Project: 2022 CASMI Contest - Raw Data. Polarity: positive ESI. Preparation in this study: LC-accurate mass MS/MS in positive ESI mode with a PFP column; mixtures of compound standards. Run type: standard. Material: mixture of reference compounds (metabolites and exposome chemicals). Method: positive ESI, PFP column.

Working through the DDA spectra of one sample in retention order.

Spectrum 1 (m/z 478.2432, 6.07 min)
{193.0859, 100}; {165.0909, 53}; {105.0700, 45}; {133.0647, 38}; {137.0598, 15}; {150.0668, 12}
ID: Likely formula C25H32O8 ([M+NH4]+, ion C25H36NO8+). Likely class: Benzene and substituted derivatives. Confidence 0.98.
Candidates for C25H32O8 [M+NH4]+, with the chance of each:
  CC=Cc1cc(OC)c(OC(C)C(OC(C)=O)c2cc(OC)c(OC)c(OC)c2)c(OC)c1 (0.30)
  none of these (0.70)
Peak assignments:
  m/z 105.0700 C8H9+
  m/z 133.0647 C9H9O+
  m/z 137.0598 C8H9O2+
  m/z 150.0668 C9H10O2+•
  m/z 165.0909 C10H13O2+
  m/z 193.0859 C11H13O3+

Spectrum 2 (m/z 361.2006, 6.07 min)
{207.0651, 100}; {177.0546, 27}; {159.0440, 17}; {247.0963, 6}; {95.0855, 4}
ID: The ion is C21H29O5+. Likely class: Isocoumarans. Confidence 1.00.
Peak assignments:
  m/z 95.0855 C7H11+
  m/z 159.0440 C10H7O2+
  m/z 177.0546 C10H9O3+
  m/z 207.0651 C11H11O4+
  m/z 247.0963 C14H15O4+

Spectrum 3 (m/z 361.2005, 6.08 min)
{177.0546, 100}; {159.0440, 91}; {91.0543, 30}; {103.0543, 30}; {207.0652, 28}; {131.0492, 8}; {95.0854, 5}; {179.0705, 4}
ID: The ion is C21H29O5+. Confidence 1.00.
Peak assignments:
  m/z 91.0543 C7H7+
  m/z 95.0854 C7H11+
  m/z 103.0543 C8H7+
  m/z 131.0492 C9H7O+
  m/z 159.0440 C10H7O2+
  m/z 177.0546 C10H9O3+
  m/z 179.0705 C10H11O3+
  m/z 207.0652 C11H11O4+

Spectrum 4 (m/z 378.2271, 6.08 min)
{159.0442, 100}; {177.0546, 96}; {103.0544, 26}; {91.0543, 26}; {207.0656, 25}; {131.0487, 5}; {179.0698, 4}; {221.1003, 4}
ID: The ion is C21H32NO5+. Confidence 0.99.
Peak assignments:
  m/z 91.0543 C7H7+
  m/z 103.0544 C8H7+
  m/z 131.0487 C9H7O+
  m/z 159.0442 C10H7O2+
  m/z 177.0546 C10H9O3+
  m/z 179.0698 C10H11O3+
  m/z 207.0656 C11H11O4+

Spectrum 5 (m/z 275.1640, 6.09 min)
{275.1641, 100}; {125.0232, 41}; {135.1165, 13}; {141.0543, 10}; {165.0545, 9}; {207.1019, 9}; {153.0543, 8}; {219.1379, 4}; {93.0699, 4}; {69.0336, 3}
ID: The ion is C17H23O3+. Confidence 0.99.
Candidates, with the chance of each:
  Cc1c(O)cc(C2C(C)C=CC3CCCCC32)oc1=O as [M+H]+ (0.43)
  CC=CC=CCCCCC=Cc1cc(O)c(C)c(=O)o1 as [M+H]+ (0.07)
  CC=CC=CCCCCC=Cc1cc(OC)cc(=O)o1 as [M+H]+ (in silico) (0.05)
  Sclerketide D, CC(=CC(C)C(C)O)CCC(O)Cc1cc(O)c(C)c(=O)o1 as [M+H-2H2O]+ (0.04)
  none of these (0.41)
Peak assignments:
  m/z 69.0336 C4H5O+
  m/z 93.0699 C7H9+
  m/z 125.0232 C6H5O3+
  m/z 135.1165 C10H15+
  m/z 141.0543 C7H9O3+
  m/z 153.0543 C8H9O3+
  m/z 165.0545 C9H9O3+
  m/z 207.1019 C12H15O3+ (loss of C5H8)
  m/z 219.1379 C14H19O2+ (loss of C3H4O)
  m/z 275.1641 C17H23O3+ (precursor)

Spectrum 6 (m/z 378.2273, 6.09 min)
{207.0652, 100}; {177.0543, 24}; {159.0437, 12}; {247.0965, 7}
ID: The ion is C21H32NO5+. Confidence 0.99.
Peak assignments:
  m/z 159.0437 C10H7O2+
  m/z 177.0543 C10H9O3+
  m/z 207.0652 C11H11O4+
  m/z 247.0965 C14H15O4+

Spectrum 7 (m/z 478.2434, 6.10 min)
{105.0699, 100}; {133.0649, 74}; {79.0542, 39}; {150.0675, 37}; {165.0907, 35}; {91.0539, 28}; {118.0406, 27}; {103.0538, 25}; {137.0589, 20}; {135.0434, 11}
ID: Likely formula C25H32O8 ([M+NH4]+, ion C25H36NO8+). Likely class: Benzene and substituted derivatives. Confidence 1.00.
Candidates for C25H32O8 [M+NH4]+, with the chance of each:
  C=CCc1cc(OC)c(OC(C)C(OC(C)=O)c2cc(OC)c(OC)c(OC)c2)c(OC)c1 (0.34)
  none of these (0.66)
Peak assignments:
  m/z 79.0542 C6H7+
  m/z 91.0539 C7H7+
  m/z 103.0538 C8H7+
  m/z 105.0699 C8H9+
  m/z 118.0406 C8H6O+•
  m/z 133.0649 C9H9O+
  m/z 135.0434 C8H7O2+
  m/z 137.0589 C8H9O2+
  m/z 150.0675 C9H10O2+•
  m/z 165.0907 C10H13O2+

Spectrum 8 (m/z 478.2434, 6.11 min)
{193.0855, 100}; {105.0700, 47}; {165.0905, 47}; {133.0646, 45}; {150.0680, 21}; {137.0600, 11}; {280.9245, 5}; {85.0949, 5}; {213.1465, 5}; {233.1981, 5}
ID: Likely formula C25H32O8 ([M+NH4]+, ion C25H36NO8+). Likely class: Benzene and substituted derivatives. Confidence 0.96.
Candidates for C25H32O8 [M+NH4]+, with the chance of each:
  CC=Cc1cc(OC)c(OC(C)C(OC(C)=O)c2cc(OC)c(OC)c(OC)c2)c(OC)c1 (0.30)
  none of these (0.70)
Peak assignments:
  m/z 105.0700 C8H9+
  m/z 133.0646 C9H9O+
  m/z 137.0600 C8H9O2+
  m/z 150.0680 C9H10O2+•
  m/z 165.0905 C10H13O2+
  m/z 193.0855 C11H13O3+

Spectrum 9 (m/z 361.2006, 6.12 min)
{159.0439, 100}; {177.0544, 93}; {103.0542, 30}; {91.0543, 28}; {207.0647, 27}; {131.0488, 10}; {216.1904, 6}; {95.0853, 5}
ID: The ion is C21H29O5+. Confidence 1.00.
Peak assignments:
  m/z 91.0543 C7H7+
  m/z 95.0853 C7H11+
  m/z 103.0542 C8H7+
  m/z 131.0488 C9H7O+
  m/z 159.0439 C10H7O2+
  m/z 177.0544 C10H9O3+
  m/z 207.0647 C11H11O4+

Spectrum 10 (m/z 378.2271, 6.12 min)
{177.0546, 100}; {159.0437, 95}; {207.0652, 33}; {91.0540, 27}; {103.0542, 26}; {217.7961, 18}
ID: The ion is C21H32NO5+. Confidence 0.99.
Peak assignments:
  m/z 91.0540 C7H7+
  m/z 103.0542 C8H7+
  m/z 159.0437 C10H7O2+
  m/z 177.0546 C10H9O3+
  m/z 207.0652 C11H11O4+

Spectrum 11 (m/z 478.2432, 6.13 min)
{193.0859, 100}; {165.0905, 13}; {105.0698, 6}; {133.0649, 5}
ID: Likely formula C25H32O8 ([M+NH4]+, ion C25H36NO8+). Likely class: Benzene and substituted derivatives. Confidence 0.98.
Candidates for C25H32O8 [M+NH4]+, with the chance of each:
  CC=Cc1cc(OC)c(OC(C)C(OC(C)=O)c2cc(OC)c(OC)c(OC)c2)c(OC)c1 (0.30)
  none of these (0.70)
Peak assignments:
  m/z 105.0698 C8H9+
  m/z 133.0649 C9H9O+
  m/z 165.0905 C10H13O2+
  m/z 193.0859 C11H13O3+

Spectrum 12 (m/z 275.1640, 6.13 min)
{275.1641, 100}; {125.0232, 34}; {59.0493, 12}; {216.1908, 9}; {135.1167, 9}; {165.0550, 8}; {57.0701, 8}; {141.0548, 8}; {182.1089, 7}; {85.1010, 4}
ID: The ion is C17H23O3+. Likely class: Pyrans. Confidence 1.00.
Peak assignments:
  m/z 57.0701 C4H9+
  m/z 59.0493 C3H7O+
  m/z 85.1010 C6H13+
  m/z 125.0232 C6H5O3+
  m/z 135.1167 C10H15+
  m/z 141.0548 C7H9O3+
  m/z 165.0550 C9H9O3+
  m/z 182.1089 C14H14+•
  m/z 275.1641 C17H23O3+ (precursor)

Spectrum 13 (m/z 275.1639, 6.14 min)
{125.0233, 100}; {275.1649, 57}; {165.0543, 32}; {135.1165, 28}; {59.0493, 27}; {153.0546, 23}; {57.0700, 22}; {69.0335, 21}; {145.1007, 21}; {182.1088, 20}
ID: The ion is C17H23O3+. Confidence 1.00.
Peak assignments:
  m/z 57.0700 C4H9+
  m/z 59.0493 C3H7O+
  m/z 69.0335 C4H5O+
  m/z 125.0233 C6H5O3+
  m/z 135.1165 C10H15+
  m/z 145.1007 C11H13+
  m/z 153.0546 C8H9O3+
  m/z 165.0543 C9H9O3+
  m/z 182.1088 C14H14+•
  m/z 275.1649 C17H23O3+ (precursor)

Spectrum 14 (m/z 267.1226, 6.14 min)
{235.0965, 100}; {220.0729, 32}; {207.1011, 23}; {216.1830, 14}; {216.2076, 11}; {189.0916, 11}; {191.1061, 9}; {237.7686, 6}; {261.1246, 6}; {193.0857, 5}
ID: Likely formula C14H18O5 ([M+H]+, ion C14H19O5+). Confidence 0.95.
Peak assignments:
  m/z 189.0916 C12H13O2+ (loss of C2H6O3)
  m/z 191.1061 C12H15O2+ (loss of C2H4O3)
  m/z 193.0857 C11H13O3+ (loss of C3H6O2)
  m/z 207.1011 C12H15O3+ (loss of C2H4O2)
  m/z 220.0729 C12H12O4+•
  m/z 235.0965 C13H15O4+ (loss of CH4O)

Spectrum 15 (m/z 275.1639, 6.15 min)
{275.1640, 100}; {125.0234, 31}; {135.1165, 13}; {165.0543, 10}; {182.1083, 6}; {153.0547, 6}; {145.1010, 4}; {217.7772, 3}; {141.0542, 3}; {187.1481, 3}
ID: The ion is C17H23O3+. Confidence 0.99.
Candidates, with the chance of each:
  Cc1c(O)cc(C2C(C)C=CC3CCCCC32)oc1=O as [M+H]+ (0.43)
  CC=CC=CCCCCC=Cc1cc(O)c(C)c(=O)o1 as [M+H]+ (0.07)
  CC=CC=CCCCCC=Cc1cc(OC)cc(=O)o1 as [M+H]+ (in silico) (0.05)
  Sclerketide D, CC(=CC(C)C(C)O)CCC(O)Cc1cc(O)c(C)c(=O)o1 as [M+H-2H2O]+ (0.04)
  none of these (0.41)
Peak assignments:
  m/z 125.0234 C6H5O3+
  m/z 135.1165 C10H15+
  m/z 141.0542 C7H9O3+
  m/z 145.1010 C11H13+
  m/z 153.0547 C8H9O3+
  m/z 165.0543 C9H9O3+
  m/z 182.1083 C14H14+•
  m/z 187.1481 C14H19+ (loss of C3H4O3)
  m/z 275.1640 C17H23O3+ (precursor)

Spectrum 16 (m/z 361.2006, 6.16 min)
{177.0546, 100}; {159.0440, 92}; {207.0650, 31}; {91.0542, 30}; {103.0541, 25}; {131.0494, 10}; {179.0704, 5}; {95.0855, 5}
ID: The ion is C21H29O5+. Confidence 1.00.
Peak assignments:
  m/z 91.0542 C7H7+
  m/z 95.0855 C7H11+
  m/z 103.0541 C8H7+
  m/z 131.0494 C9H7O+
  m/z 159.0440 C10H7O2+
  m/z 177.0546 C10H9O3+
  m/z 179.0704 C10H11O3+
  m/z 207.0650 C11H11O4+

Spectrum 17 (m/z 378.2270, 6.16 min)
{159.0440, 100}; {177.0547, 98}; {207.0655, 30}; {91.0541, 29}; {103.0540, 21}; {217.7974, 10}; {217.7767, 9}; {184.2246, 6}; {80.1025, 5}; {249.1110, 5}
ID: The ion is C21H32NO5+. Confidence 0.99.
Candidates, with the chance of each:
  COc1c(C)c2c(c(O)c1CC=C(C)CCCC(C)C(C)=O)C(=O)OC2 as [M+NH4]+ (0.45)
  COc1c(C)c2c(c(O)c1CC=C(C)CCC=C(C)CCO)C(=O)OC2 as [M+NH4]+ (0.12)
  COc1c(C)c2c(c(O)c1CCC(C)CCC(=O)NCC(C)C)C(=O)OC2 as [M+H]+ (in silico) (0.06)
  none of these (0.37)
Peak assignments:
  m/z 91.0541 C7H7+
  m/z 103.0540 C8H7+
  m/z 159.0440 C10H7O2+
  m/z 177.0547 C10H9O3+
  m/z 207.0655 C11H11O4+

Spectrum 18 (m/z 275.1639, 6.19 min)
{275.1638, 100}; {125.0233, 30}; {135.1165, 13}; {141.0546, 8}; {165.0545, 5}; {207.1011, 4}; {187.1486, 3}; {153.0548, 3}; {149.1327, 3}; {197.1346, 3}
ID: The ion is C17H23O3+. Confidence 0.99.
Peak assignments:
  m/z 125.0233 C6H5O3+
  m/z 135.1165 C10H15+
  m/z 141.0546 C7H9O3+
  m/z 149.1327 C11H17+
  m/z 153.0548 C8H9O3+
  m/z 165.0545 C9H9O3+
  m/z 187.1486 C14H19+ (loss of C3H4O3)
  m/z 207.1011 C12H15O3+ (loss of C5H8)
  m/z 275.1638 C17H23O3+ (precursor)

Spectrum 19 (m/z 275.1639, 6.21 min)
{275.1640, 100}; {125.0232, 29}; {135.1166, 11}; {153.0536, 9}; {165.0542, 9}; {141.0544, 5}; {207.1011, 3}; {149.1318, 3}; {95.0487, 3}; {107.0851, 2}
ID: The ion is C17H23O3+. Confidence 0.99.
Candidates, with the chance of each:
  Cc1c(O)cc(C2C(C)C=CC3CCCCC32)oc1=O as [M+H]+ (0.43)
  CC=CC=CCCCCC=Cc1cc(O)c(C)c(=O)o1 as [M+H]+ (0.07)
  CC=CC=CCCCCC=Cc1cc(OC)cc(=O)o1 as [M+H]+ (in silico) (0.05)
  Sclerketide D, CC(=CC(C)C(C)O)CCC(O)Cc1cc(O)c(C)c(=O)o1 as [M+H-2H2O]+ (0.04)
  none of these (0.41)
Peak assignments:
  m/z 95.0487 C6H7O+
  m/z 107.0851 C8H11+
  m/z 125.0232 C6H5O3+
  m/z 135.1166 C10H15+
  m/z 141.0544 C7H9O3+
  m/z 149.1318 C11H17+
  m/z 153.0536 C8H9O3+
  m/z 165.0542 C9H9O3+
  m/z 207.1011 C12H15O3+ (loss of C5H8)
  m/z 275.1640 C17H23O3+ (precursor)

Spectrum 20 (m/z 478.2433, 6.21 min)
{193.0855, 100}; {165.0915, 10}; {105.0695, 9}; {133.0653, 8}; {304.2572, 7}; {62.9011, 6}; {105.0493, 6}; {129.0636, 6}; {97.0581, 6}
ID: Likely formula C25H32O8 ([M+NH4]+, ion C25H36NO8+). Likely class: Benzene and substituted derivatives. Confidence 0.96.
Candidates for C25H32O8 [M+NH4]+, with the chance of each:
  CC=Cc1cc(OC)c(OC(C)C(OC(C)=O)c2cc(OC)c(OC)c(OC)c2)c(OC)c1 (0.30)
  none of these (0.70)
Peak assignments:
  m/z 105.0695 C8H9+
  m/z 133.0653 C9H9O+
  m/z 165.0915 C10H13O2+
  m/z 193.0855 C11H13O3+

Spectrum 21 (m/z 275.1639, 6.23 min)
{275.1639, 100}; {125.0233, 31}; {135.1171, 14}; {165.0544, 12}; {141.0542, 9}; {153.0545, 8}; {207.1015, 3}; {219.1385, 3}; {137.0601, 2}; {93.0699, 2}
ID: The ion is C17H23O3+. Confidence 0.99.
Peak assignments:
  m/z 93.0699 C7H9+
  m/z 125.0233 C6H5O3+
  m/z 135.1171 C10H15+
  m/z 137.0601 C8H9O2+
  m/z 141.0542 C7H9O3+
  m/z 153.0545 C8H9O3+
  m/z 165.0544 C9H9O3+
  m/z 207.1015 C12H15O3+ (loss of C5H8)
  m/z 219.1385 C14H19O2+ (loss of C3H4O)
  m/z 275.1639 C17H23O3+ (precursor)

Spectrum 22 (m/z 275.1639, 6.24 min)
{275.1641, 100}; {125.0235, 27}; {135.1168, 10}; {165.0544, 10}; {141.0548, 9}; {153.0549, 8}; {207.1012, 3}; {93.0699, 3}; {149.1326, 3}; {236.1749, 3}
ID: The ion is C17H23O3+. Confidence 0.99.
Peak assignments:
  m/z 93.0699 C7H9+
  m/z 125.0235 C6H5O3+
  m/z 135.1168 C10H15+
  m/z 141.0548 C7H9O3+
  m/z 149.1326 C11H17+
  m/z 153.0549 C8H9O3+
  m/z 165.0544 C9H9O3+
  m/z 207.1012 C12H15O3+ (loss of C5H8)
  m/z 275.1641 C17H23O3+ (precursor)

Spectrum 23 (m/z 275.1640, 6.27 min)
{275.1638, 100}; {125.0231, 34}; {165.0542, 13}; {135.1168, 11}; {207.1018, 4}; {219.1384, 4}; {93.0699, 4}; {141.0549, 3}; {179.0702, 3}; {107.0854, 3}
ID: The ion is C17H23O3+. Confidence 0.99.
Peak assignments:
  m/z 93.0699 C7H9+
  m/z 107.0854 C8H11+
  m/z 125.0231 C6H5O3+
  m/z 135.1168 C10H15+
  m/z 141.0549 C7H9O3+
  m/z 165.0542 C9H9O3+
  m/z 179.0702 C10H11O3+ (loss of C7H12)
  m/z 207.1018 C12H15O3+ (loss of C5H8)
  m/z 219.1384 C14H19O2+ (loss of C3H4O)
  m/z 275.1638 C17H23O3+ (precursor)

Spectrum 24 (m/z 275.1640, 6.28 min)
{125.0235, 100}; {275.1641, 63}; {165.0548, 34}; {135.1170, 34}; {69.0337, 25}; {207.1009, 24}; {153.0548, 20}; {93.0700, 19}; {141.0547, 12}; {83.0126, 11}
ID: The ion is C17H23O3+. Confidence 1.00.
Peak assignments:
  m/z 69.0337 C4H5O+
  m/z 83.0126 C4H3O2+
  m/z 93.0700 C7H9+
  m/z 125.0235 C6H5O3+
  m/z 135.1170 C10H15+
  m/z 141.0547 C7H9O3+
  m/z 153.0548 C8H9O3+
  m/z 165.0548 C9H9O3+
  m/z 207.1009 C12H15O3+ (loss of C5H8)
  m/z 275.1641 C17H23O3+ (precursor)

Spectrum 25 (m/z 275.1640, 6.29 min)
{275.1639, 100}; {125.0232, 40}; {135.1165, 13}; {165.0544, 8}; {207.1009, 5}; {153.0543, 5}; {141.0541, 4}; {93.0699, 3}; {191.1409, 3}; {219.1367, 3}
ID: The ion is C17H23O3+. Confidence 0.99.
Peak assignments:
  m/z 93.0699 C7H9+
  m/z 125.0232 C6H5O3+
  m/z 135.1165 C10H15+
  m/z 141.0541 C7H9O3+
  m/z 153.0543 C8H9O3+
  m/z 165.0544 C9H9O3+
  m/z 207.1009 C12H15O3+ (loss of C5H8)
  m/z 275.1639 C17H23O3+ (precursor)

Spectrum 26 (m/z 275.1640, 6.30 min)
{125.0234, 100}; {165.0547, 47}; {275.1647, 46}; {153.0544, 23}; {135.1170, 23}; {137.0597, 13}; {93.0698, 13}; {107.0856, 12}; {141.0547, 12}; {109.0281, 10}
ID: The ion is C17H23O3+. Confidence 1.00.
Peak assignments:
  m/z 93.0698 C7H9+
  m/z 107.0856 C8H11+
  m/z 109.0281 C6H5O2+
  m/z 125.0234 C6H5O3+
  m/z 135.1170 C10H15+
  m/z 137.0597 C8H9O2+
  m/z 141.0547 C7H9O3+
  m/z 153.0544 C8H9O3+
  m/z 165.0547 C9H9O3+
  m/z 275.1647 C17H23O3+ (precursor)

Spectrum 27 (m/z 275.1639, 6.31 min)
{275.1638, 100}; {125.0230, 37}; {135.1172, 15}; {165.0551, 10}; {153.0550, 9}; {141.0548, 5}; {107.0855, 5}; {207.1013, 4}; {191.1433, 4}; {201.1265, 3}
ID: The ion is C17H23O3+. Confidence 0.99.
Peak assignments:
  m/z 107.0855 C8H11+
  m/z 125.0230 C6H5O3+
  m/z 135.1172 C10H15+
  m/z 141.0548 C7H9O3+
  m/z 153.0550 C8H9O3+
  m/z 165.0551 C9H9O3+
  m/z 191.1433 C13H19O+ (loss of C4H4O2)
  m/z 201.1265 C14H17O+ (loss of C3H6O2)
  m/z 207.1013 C12H15O3+ (loss of C5H8)
  m/z 275.1638 C17H23O3+ (precursor)

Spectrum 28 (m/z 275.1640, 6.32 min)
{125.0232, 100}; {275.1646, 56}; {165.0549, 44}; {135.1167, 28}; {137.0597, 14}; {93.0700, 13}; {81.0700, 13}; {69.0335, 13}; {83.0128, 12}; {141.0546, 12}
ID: The ion is C17H23O3+. Confidence 1.00.
Peak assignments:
  m/z 69.0335 C4H5O+
  m/z 81.0700 C6H9+
  m/z 83.0128 C4H3O2+
  m/z 93.0700 C7H9+
  m/z 125.0232 C6H5O3+
  m/z 135.1167 C10H15+
  m/z 137.0597 C8H9O2+
  m/z 141.0546 C7H9O3+
  m/z 165.0549 C9H9O3+
  m/z 275.1646 C17H23O3+ (precursor)

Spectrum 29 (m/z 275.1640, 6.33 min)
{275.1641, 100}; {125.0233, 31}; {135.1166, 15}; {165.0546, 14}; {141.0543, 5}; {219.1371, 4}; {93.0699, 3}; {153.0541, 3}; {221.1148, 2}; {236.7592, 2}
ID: The ion is C17H23O3+. Confidence 0.99.
Peak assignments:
  m/z 93.0699 C7H9+
  m/z 125.0233 C6H5O3+
  m/z 135.1166 C10H15+
  m/z 141.0543 C7H9O3+
  m/z 153.0541 C8H9O3+
  m/z 165.0546 C9H9O3+
  m/z 219.1371 C14H19O2+ (loss of C3H4O)
  m/z 275.1641 C17H23O3+ (precursor)

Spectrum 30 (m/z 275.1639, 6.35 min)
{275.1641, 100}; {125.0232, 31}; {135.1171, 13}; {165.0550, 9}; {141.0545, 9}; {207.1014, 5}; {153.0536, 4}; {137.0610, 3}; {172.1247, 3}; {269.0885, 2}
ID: The ion is C17H23O3+. Confidence 0.99.
Peak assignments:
  m/z 125.0232 C6H5O3+
  m/z 135.1171 C10H15+
  m/z 141.0545 C7H9O3+
  m/z 153.0536 C8H9O3+
  m/z 165.0550 C9H9O3+
  m/z 207.1014 C12H15O3+ (loss of C5H8)
  m/z 275.1641 C17H23O3+ (precursor)
